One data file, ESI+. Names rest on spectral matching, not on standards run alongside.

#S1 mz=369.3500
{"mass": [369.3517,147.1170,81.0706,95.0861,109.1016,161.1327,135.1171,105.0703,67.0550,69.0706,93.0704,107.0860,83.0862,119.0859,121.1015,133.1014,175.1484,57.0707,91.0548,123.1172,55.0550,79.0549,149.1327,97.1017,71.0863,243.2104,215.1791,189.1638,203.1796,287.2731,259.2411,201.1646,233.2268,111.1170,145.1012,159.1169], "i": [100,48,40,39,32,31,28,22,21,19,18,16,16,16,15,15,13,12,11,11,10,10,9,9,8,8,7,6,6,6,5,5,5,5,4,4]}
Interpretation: Ion formula C27H45+; adduct and structure open. Likely class: Steroids and steroid derivatives. (p = 1.00). Observed at 0.0 min.
Fragment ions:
- 369.3517: precursor
- 233.2268: C17H29+
- 203.1796: C15H23+
- 201.1646: C15H21+
- 189.1638: C14H21+
- 175.1484: C13H19+
- 161.1327: C12H17+
- 159.1169: C12H15+
- 149.1327: C11H17+
- 147.1170: C11H15+
- 145.1012: C11H13+
- 135.1171: C10H15+
- 133.1014: C10H13+
- 123.1172: C9H15+
- 121.1015: C9H13+
- 119.0859: C9H11+
- 111.1170: C8H15+
- 109.1016: C8H13+
- 107.0860: C8H11+
- 105.0703: C8H9+
- 97.1017: C7H13+
- 95.0861: C7H11+
- 93.0704: C7H9+
- 91.0548: C7H7+
- 83.0862: C6H11+
- 81.0706: C6H9+
- 79.0549: C6H7+
- 71.0863: C5H11+
- 69.0706: C5H9+
- 67.0550: C5H7+
- 57.0707: C4H9+
- 55.0550: C4H7+

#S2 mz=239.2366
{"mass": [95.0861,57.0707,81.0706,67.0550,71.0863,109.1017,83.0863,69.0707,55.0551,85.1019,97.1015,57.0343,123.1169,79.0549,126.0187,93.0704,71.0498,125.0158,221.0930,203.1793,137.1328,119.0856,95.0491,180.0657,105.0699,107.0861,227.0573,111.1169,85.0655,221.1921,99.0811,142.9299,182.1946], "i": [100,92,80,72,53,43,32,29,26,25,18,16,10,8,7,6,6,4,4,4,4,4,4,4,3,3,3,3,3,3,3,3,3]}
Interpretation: Ion formula C16H31O+; adduct and structure open. Likely class: Fatty Acyls. (p = 1.00). Observed at 0.0 min.
Fragment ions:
- 137.1328: C10H17+
- 123.1169: C9H15+
- 109.1017: C8H13+
- 97.1015: C7H13+
- 95.0861: C7H11+
- 93.0704: C7H9+
- 85.1019: C6H13+
- 83.0863: C6H11+
- 81.0706: C6H9+
- 79.0549: C6H7+
- 71.0863: C5H11+
- 71.0498: C4H7O+
- 69.0707: C5H9+
- 67.0550: C5H7+
- 57.0707: C4H9+
- 57.0343: C3H5O+
- 55.0551: C4H7+

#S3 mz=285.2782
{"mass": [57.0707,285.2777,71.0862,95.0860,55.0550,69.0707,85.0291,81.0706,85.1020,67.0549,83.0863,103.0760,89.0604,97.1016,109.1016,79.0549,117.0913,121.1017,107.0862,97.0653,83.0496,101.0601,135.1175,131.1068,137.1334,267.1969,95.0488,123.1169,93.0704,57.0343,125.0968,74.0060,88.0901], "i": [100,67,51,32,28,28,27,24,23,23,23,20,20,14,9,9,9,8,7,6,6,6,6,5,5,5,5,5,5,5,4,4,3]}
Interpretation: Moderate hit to Methyl heptadecanoate, CCCCCCCCCCCCCCCCC(=O)OC; C18H36O2 as [M+H]+. The formula is firmer than the structure. The spectrum does not place double bonds or branches. (Lipids and lipid-like molecules / Fatty Acyls). Observed at 0.0 min.
Fragment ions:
- 285.2777: precursor
- 103.0760: C5H11O2+
- 95.0860: C7H11+
- 83.0863: C6H11+
- 81.0706: C6H9+
- 71.0862: C5H11+
- 69.0707: C5H9+
- 67.0549: C5H7+
- 57.0707: C4H9+

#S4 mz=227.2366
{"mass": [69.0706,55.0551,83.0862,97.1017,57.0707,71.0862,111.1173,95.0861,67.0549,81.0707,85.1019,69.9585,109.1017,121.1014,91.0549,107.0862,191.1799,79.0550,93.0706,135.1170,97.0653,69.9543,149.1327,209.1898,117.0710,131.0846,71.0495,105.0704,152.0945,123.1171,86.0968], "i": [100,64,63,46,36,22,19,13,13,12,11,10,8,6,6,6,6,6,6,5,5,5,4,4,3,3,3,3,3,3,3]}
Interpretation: Likely formula C15H30O ([M+H]+, ion C15H31O+). Likely class: Fatty Acyls. (p = 0.90). Observed at 0.1 min.
Fragment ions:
- 111.1173: C8H15+
- 109.1017: C8H13+
- 97.1017: C7H13+
- 95.0861: C7H11+
- 85.1019: C6H13+
- 83.0862: C6H11+
- 81.0707: C6H9+
- 71.0862: C5H11+
- 69.0706: C5H9+
- 67.0549: C5H7+
- 57.0707: C4H9+
- 55.0551: C4H7+

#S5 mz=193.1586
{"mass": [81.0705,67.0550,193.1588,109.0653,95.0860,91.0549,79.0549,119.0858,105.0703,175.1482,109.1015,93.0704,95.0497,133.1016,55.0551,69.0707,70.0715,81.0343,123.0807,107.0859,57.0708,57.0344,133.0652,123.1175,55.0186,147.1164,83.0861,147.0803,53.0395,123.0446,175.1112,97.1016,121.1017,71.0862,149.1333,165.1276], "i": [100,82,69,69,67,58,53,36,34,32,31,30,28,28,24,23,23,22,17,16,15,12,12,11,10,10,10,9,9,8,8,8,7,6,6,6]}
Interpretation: Ion formula C13H21O+; adduct and structure open. (p = 1.00). Observed at 0.1 min.
Fragment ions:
- 193.1588: precursor
- 175.1482: C13H19+
- 165.1276: C11H17O+
- 149.1333: C11H17+
- 133.1016: C10H13+
- 123.1175: C9H15+
- 123.0807: C8H11O+
- 121.1017: C9H13+
- 119.0858: C9H11+
- 109.1015: C8H13+
- 109.0653: C7H9O+
- 107.0859: C8H11+
- 105.0703: C8H9+
- 97.1016: C7H13+
- 95.0860: C7H11+
- 95.0497: C6H7O+
- 93.0704: C7H9+
- 91.0549: C7H7+
- 83.0861: C6H11+
- 81.0705: C6H9+
- 81.0343: C5H5O+
- 79.0549: C6H7+
- 71.0862: C5H11+
- 69.0707: C5H9+
- 67.0550: C5H7+
- 57.0708: C4H9+
- 57.0344: C3H5O+
- 55.0551: C4H7+
- 55.0186: C3H3O+
- 53.0395: C4H5+

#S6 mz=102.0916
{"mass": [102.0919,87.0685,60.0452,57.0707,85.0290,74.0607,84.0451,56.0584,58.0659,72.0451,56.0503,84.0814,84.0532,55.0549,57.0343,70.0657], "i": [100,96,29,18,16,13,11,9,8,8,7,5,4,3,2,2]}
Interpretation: Ion formula C5H12NO+; adduct and structure open. (p = 1.00). Observed at 0.1 min.
Fragment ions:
- 102.0919: precursor
- 84.0814: C5H10N+
- 74.0607: C3H8NO+
- 72.0451: C3H6NO+
- 60.0452: C2H6NO+
- 58.0659: C3H8N+
- 57.0707: C4H9+
- 56.0503: C3H6N+

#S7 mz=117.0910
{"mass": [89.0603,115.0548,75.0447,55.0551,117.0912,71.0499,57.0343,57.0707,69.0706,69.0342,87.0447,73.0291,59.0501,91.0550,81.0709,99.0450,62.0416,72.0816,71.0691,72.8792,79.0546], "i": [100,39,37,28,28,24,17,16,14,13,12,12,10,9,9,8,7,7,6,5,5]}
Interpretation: Likely formula C6H12O2 ([M+H]+, ion C6H13O2+). (p = 0.99). Observed at 0.1 min.
Chance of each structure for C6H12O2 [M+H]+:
- hexanoate, CCCCCC(=O)O (36%)
- 2-Methylvaleric Acid, CCCC(C)C(=O)O (11%)
- 4-Methylvaleric acid, CC(C)CCC(=O)O (5%)
- 2-ethylbutyric acid, CCC(CC)C(=O)O (4%)
- none of these (44%)
Fragment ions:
- 117.0912: precursor
- 89.0603: C4H9O2+
- 87.0447: C4H7O2+
- 81.0709: C6H9+
- 75.0447: C3H7O2+
- 73.0291: C3H5O2+
- 71.0499: C4H7O+
- 69.0706: C5H9+
- 69.0342: C4H5O+
- 59.0501: C3H7O+
- 57.0707: C4H9+
- 57.0343: C3H5O+
- 55.0551: C4H7+

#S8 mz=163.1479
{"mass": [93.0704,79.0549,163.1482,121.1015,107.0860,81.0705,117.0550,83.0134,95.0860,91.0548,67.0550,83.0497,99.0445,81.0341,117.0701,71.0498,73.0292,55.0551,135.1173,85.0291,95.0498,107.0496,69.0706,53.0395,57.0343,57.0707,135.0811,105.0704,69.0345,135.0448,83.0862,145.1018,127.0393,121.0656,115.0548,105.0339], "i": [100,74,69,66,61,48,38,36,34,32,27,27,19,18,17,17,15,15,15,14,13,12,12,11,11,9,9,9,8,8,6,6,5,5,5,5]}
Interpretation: Ion formula C12H19+; adduct and structure open. (p = 1.00). Observed at 0.1 min.
Fragment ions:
- 163.1482: precursor
- 135.1173: C10H15+
- 121.1015: C9H13+
- 107.0860: C8H11+
- 105.0704: C8H9+
- 95.0860: C7H11+
- 93.0704: C7H9+
- 91.0548: C7H7+
- 83.0862: C6H11+
- 81.0705: C6H9+
- 79.0549: C6H7+
- 69.0706: C5H9+
- 67.0550: C5H7+
- 57.0707: C4H9+
- 55.0551: C4H7+
- 53.0395: C4H5+

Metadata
Acquired on: Q Exactive Plus
Run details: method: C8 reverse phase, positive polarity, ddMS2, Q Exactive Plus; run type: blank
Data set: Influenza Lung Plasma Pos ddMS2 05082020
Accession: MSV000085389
